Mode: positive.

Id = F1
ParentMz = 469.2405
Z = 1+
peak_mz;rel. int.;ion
244.1292;1000;C10H18N3O4+
70.0655;905;C4H8N+
147.0765;455;C5H11N2O3+
208.1082;424;C10H14N3O2+
180.1132;207;C9H14N3O+
181.0972;182;C9H13N2O2+
127.0867;149;C6H11N2O+
209.0921;143;C10H13N2O3+
155.0818;118;C7H11N2O2+
130.0500;100;C5H8NO3+
227.1024;96;C10H15N2O4+
83.0605;89;C4H7N2+
451.2308;86;C20H31N6O6+ (loss of H2O)
198.1242;68;C9H16N3O2+
84.0447;68;C4H6NO+
245.1319;65;
101.0711;55;C4H9N2O+
115.0864;50;C5H11N2O+
226.1186;41;C10H16N3O3+
Result: Ion C20H33N6O7+, likely [M+H]+ of C20H32N6O7; structure open. Confidence 1.00. Elutes at 0.4 min.
Structure candidates for C20H32N6O7 [M+H]+, most likely first: NC(=O)CCC(N)C(=O)N1CCCC1C(=O)N1CCCC1C(=O)NC(CCC(N)=O)C(=O)O (in silico): 22%; something else: 78%

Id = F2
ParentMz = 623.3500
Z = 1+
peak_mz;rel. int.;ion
129.1023;1000;C6H13N2O+
70.0655;933;C4H8N+
244.1296;553;
186.1235;452;C8H16N3O2+
283.1765;407;
147.0765;318;C5H11N2O3+
126.0551;260;C6H8NO2+
623.3512;238;C28H47N8O8+ precursor
380.2281;237;
98.0601;207;C5H8NO+
155.0818;148;C7H11N2O2+
227.1025;100;C10H15N2O4+
195.1129;99;C10H15N2O2+
84.0809;90;C5H10N+
Result: Ion C28H47N8O8+, likely [M+H]+ of C28H46N8O8; structure open. Confidence 0.99. Elutes at 0.5 min.
Structure candidates for C28H46N8O8 [M+H]+, most likely first: NCCCCC(NC(=O)CNC(=O)C1CCCN1C(=O)C1CCCN1)C(=O)N1CCCC1C(=O)NC(CCC(N)=O)C(=O)O (in silico): 15%; something else: 85%

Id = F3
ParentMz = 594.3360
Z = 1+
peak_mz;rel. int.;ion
70.0655;1000;C4H8N+
254.1609;660;
185.1035;581;C7H13N4O2+
244.1287;578;C10H18N3O4+
195.1130;540;C10H15N2O2+
594.3386;524;C26H44N9O7+ precursor
341.1832;500;
194.1287;353;C10H16N3O+
147.0769;208;C5H11N2O3+
157.0970;194;C7H13N2O2+
237.1357;83;C11H17N4O2+
112.0864;63;C5H10N3+
167.1176;63;C9H15N2O+
557.8071;57;
122.8958;50;
143.0816;49;C6H11N2O2+
75.9387;47;
83.9227;47;
113.8949;44;
Result: Ion C26H44N9O7+, likely [M+H]+ of C26H43N9O7; structure open. Confidence 0.99. Elutes at 0.7 min.
Structure candidates for C26H43N9O7 [M+H]+, most likely first: N=C(N)NCCCC(NC(=O)C1CCCN1)C(=O)N1CCCC1C(=O)N1CCCC1C(=O)NC(CCC(N)=O)C(=O)O (in silico): 22%; something else: 78%

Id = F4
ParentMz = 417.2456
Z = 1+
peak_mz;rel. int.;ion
417.2457;1000;C17H33N6O6+ precursor
86.0966;834;C5H12N+
175.1192;455;C6H15N4O2+
70.0655;439;C4H8N+
156.1136;175;C7H14N3O+
158.0927;136;C6H12N3O2+
271.1768;135;C12H23N4O3+
116.0706;74;C5H10NO2+
60.0449;71;C2H6NO+
127.0870;60;C6H11N2O+
112.0876;51;C5H10N3+
115.0867;51;C5H11N2O+
155.1186;48;C8H15N2O+
60.0560;45;
130.0968;41;C5H12N3O+
105.0661;41;C3H9N2O2+
385.0100;34;
Result: Ion C17H33N6O6+, likely [M+H]+ of C17H32N6O6; structure open. Likely class: Polypeptides. Confidence 0.98. Elutes at 0.8 min.

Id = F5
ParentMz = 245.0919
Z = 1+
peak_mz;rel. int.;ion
85.0285;1000;C4H5O2+
91.0542;449;C7H7+
175.0866;391;C10H11N2O+ (loss of C3H2O2)
203.0816;364;C11H11N2O2+ (loss of C2H2O)
130.0651;228;C9H8N+
245.0934;197;C13H13N2O3+ precursor
187.0968;171;
60.0813;103;
70.0654;91;C4H8N+
157.0762;87;C10H9N2+ (loss of C3H4O3)
147.0921;55;C9H11N2+ (loss of C4H2O3)
158.0602;52;C10H8NO+ (loss of C3H5NO2)
147.0764;49;
Result: The ion is C13H13N2O3+. Confidence 0.99. Elutes at 1.8 min.
Structure candidates for C13H12N2O3 [M+H]+, most likely first: 1-acetyl-3-benzylidenepiperazine-2,5-dione, CC(=O)N1CC(=O)NC(=Cc2ccccc2)C1=O: 48%; something else: 52%

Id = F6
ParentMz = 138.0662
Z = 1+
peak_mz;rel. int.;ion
138.0661;1000;C6H8N3O+ precursor
110.0714;514;C5H8N3+ (loss of CO)
69.0451;221;C3H5N2+ (loss of C3H3NO)
83.0605;150;C4H7N2+ (loss of C2HNO)
111.0554;102;C5H7N2O+ (loss of HCN)
56.9653;97;
114.9711;72;
109.0397;62;C5H5N2O+ (loss of CH3N)
123.0429;53;C5H5N3O+•
72.9374;51;
113.9638;41;
56.0499;41;C3H6N+ (loss of C3H2N2O)
115.9697;35;
96.0442;34;C5H6NO+ (loss of CH2N2)
116.0272;30;
Result: The ion is C6H8N3O+. Confidence 1.00. Elutes at 2.0 min.

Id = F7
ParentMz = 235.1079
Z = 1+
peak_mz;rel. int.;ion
120.0808;1000;C8H10N+
130.0652;438;C9H8N+
175.0870;300;C10H11N2O+ (loss of C2H4O2)
235.1111;181;
91.0544;147;C7H7+
176.0706;119;C10H10NO2+ (loss of C2H5NO)
218.0818;108;C12H12NO3+ (loss of NH3)
172.0759;53;C11H10NO+ (loss of CH5NO2)
190.0863;43;C11H12NO2+ (loss of CH3NO)
132.0811;42;C9H10N+
Result: The ion is C12H15N2O3+. Confidence 0.99. Elutes at 2.4 min.

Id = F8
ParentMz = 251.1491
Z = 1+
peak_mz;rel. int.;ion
87.0442;1000;C4H7O2+
211.1442;330;
101.0598;279;C5H9O2+
70.0654;94;
99.9440;44;
59.0498;42;C3H7O+
91.9556;40;
Result: Ion C11H23O6+, likely [M+H]+ of C11H22O6; structure open. Confidence 0.96. Elutes at 2.5 min.

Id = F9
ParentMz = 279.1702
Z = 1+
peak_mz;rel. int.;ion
86.0966;1000;C5H12N+
120.0808;716;C8H10N+
166.0862;110;C9H12NO2+
204.0437;73;
279.1701;52;C15H23N2O3+ precursor
124.0869;48;
Result: C15H22N2O3, [M+H]+: H-Leu-Phe-OH or an isomer (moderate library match). CC(C)CC(N)C(=O)NC(Cc1ccccc1)C(=O)O. Elutes at 2.7 min.

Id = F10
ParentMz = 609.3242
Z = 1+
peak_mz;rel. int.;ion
70.0655;1000;C4H8N+
86.0966;679;C5H12N+
167.0816;337;C8H11N2O2+
365.1460;203;C16H21N4O6+
157.0974;192;C7H13N2O2+
185.0923;165;C8H13N2O3+
383.1573;154;C16H23N4O7+
91.9130;79;
84.0444;66;C4H6NO+
278.1120;62;
450.2351;53;C21H32N5O6+
270.1800;50;
478.2272;49;
298.1752;42;
Result: The ion is C28H45N6O9+. Another ion of the same compound would help confirm this. Confidence 0.95. Elutes at 2.8 min.

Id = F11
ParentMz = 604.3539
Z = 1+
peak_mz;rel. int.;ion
89.0597;1000;C4H9O2+
70.0655;440;
133.0862;332;C6H13O3+
87.0441;293;C4H7O2+
155.0703;242;C8H11O3+
99.0442;241;C5H7O2+
111.0439;105;C6H7O2+
86.0965;89;
91.9123;88;
72.0812;71;
173.0815;63;C8H13O4+
129.1016;53;
408.6598;52;
514.6265;51;
349.1828;51;
193.0852;49;C11H13O3+
306.6937;48;
69.0338;46;C4H5O+
Result: The ion is C26H54NO14+. Confidence 0.97. Elutes at 2.9 min.

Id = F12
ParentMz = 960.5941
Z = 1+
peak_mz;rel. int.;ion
89.0598;1000;C4H9O2+
70.0654;915;
133.0861;435;C6H13O3+
86.0966;122;
91.9124;119;
87.0442;115;C4H7O2+
765.4594;79;
177.1130;76;C8H17O4+
131.0706;74;C6H11O3+
84.0443;57;
Result: The ion is C42H90NO22+. Confidence 0.95. Elutes at 3.5 min.

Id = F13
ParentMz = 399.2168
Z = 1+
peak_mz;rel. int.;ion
353.2112;1000;C23H29O3+ (loss of CH2O2)
371.2215;665;C23H31O4+ (loss of CO)
212.2011;224;
327.2322;181;C22H31O2+ (loss of C2O3)
399.2213;175;C24H31O5+ precursor
70.0654;54;
354.2126;50;
91.9143;43;
110.0711;42;
Result: The ion is C24H31O5+. Confidence 0.97. Elutes at 4.2 min.

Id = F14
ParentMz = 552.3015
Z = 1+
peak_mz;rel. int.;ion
165.0549;1000;C9H9O3+
89.0598;529;C4H9O2+
133.0858;401;C6H13O3+
121.0284;207;C7H5O2+
70.0653;51;
Result: Ion C25H46NO12+, likely [M+NH4]+ of C25H42O12; structure open. Confidence 0.98. Elutes at 4.3 min.
Structure candidates for C25H42O12 [M+NH4]+, most likely first: O=C(OCCOCCOCCOCCOCCOCCOCCOCCOCCO)c1ccccc1O (in silico): 15%; O=C(OCCOCCOCCOCCOCCOCCOCCOCCOCCO)c1ccc(O)cc1: 10%; something else: 75%

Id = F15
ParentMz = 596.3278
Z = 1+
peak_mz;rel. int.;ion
165.0548;1000;C9H9O3+
89.0599;563;C4H9O2+
133.0860;336;C6H13O3+
121.0286;208;C7H5O2+
121.0649;109;C8H9O+
Result: Ion C27H50NO13+, likely [M+NH4]+ of C27H46O13; structure open. Confidence 0.99. Elutes at 4.4 min.

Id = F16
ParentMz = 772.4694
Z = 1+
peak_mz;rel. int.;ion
121.0648;1000;C8H9O+
89.0598;804;C4H9O2+
133.0860;476;C6H13O3+
165.0912;326;C10H13O2+
70.0655;226;
93.0698;201;C7H9+
87.0441;159;C4H7O2+
177.1126;105;C8H17O4+
209.1178;95;C12H17O3+
147.0806;49;C10H11O+
91.0541;44;C7H7+
Result: The ion is C36H70NO16+. Confidence 0.98. Elutes at 4.4 min.

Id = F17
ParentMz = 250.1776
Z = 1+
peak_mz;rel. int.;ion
250.1780;1000;C13H25NNaO2+ precursor
95.0856;102;C7H11+
109.1012;95;C8H13+
93.0698;82;C7H9+
141.1453;70;
81.0700;68;C6H9+
Result: The ion is C13H25NNaO2+. Another ion of the same compound would help confirm this. Confidence 0.98. Elutes at 4.7 min.

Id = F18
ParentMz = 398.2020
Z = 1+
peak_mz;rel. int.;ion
155.0702;1000;C8H11O3+
99.0441;445;C5H7O2+
173.0812;374;C8H13O4+
141.0548;318;C7H9O3+
81.0339;314;C5H5O+
85.0287;237;C4H5O2+
87.0445;134;C4H7O2+
127.0389;112;C6H7O3+
109.0282;109;C6H5O2+
127.0753;104;C7H11O2+
75.0444;101;C3H7O2+
159.0652;100;C7H11O4+
111.0443;97;C6H7O2+
97.0290;85;C5H5O2+
95.0493;83;C6H7O+
71.0494;74;C4H7O+
156.0734;68;
113.0598;63;C6H9O2+
125.0597;63;C7H9O2+
Result: Ion C16H32NO10+, likely [M+NH4]+ of C16H28O10; structure open. Confidence 0.82. Elutes at 4.9 min.

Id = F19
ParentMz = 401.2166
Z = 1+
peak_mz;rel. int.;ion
201.1121;1000;C10H17O4+
129.0545;930;C6H9O3+
111.0442;641;C6H7O2+
147.0648;450;C6H11O4+
183.1020;395;C10H15O3+
101.0599;389;C5H9O2+
55.0547;322;C4H7+
83.0496;73;C5H7O+
219.8228;49;
332.4079;48;
204.8163;44;
377.7955;43;
Result: The ion is C20H33O8+. Likely class: Carboxylic acids and derivatives. Confidence 1.00. Elutes at 5.4 min.

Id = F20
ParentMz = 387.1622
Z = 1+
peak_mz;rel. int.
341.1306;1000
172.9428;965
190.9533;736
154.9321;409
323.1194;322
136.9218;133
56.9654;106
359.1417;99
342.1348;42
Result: Unassigned. Elutes at 5.7 min.

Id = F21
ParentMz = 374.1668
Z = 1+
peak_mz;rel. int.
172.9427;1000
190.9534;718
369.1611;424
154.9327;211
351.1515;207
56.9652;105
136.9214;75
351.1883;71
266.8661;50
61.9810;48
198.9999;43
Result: Unassigned. Elutes at 6.5 min.

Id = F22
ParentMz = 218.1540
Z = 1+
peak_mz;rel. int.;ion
218.1540;1000;C14H20NO+ precursor
57.0705;132;C4H9+
59.0496;79;C3H7O+
163.1123;61;C11H15O+ (loss of C3H5N)
97.0285;35;
103.8788;35;
119.0858;34;C9H11+ (loss of C5H9NO)
108.0162;33;
Result: The ion is C14H20NO+. Confidence 0.92. Elutes at 6.5 min.

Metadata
Organism or sample type: Homo sapiens
Instrument: Q Exactive
Study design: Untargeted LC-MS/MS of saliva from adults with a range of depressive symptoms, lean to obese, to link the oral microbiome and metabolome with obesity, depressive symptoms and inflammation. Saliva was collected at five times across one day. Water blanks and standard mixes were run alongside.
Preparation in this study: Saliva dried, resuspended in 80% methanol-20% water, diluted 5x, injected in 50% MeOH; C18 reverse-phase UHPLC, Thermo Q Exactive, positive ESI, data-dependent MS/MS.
Time: waking
Material: saliva
Extract: 80% methanol
Project: SEED - Saliva Dataset
Keywords: saliva, human, SEED
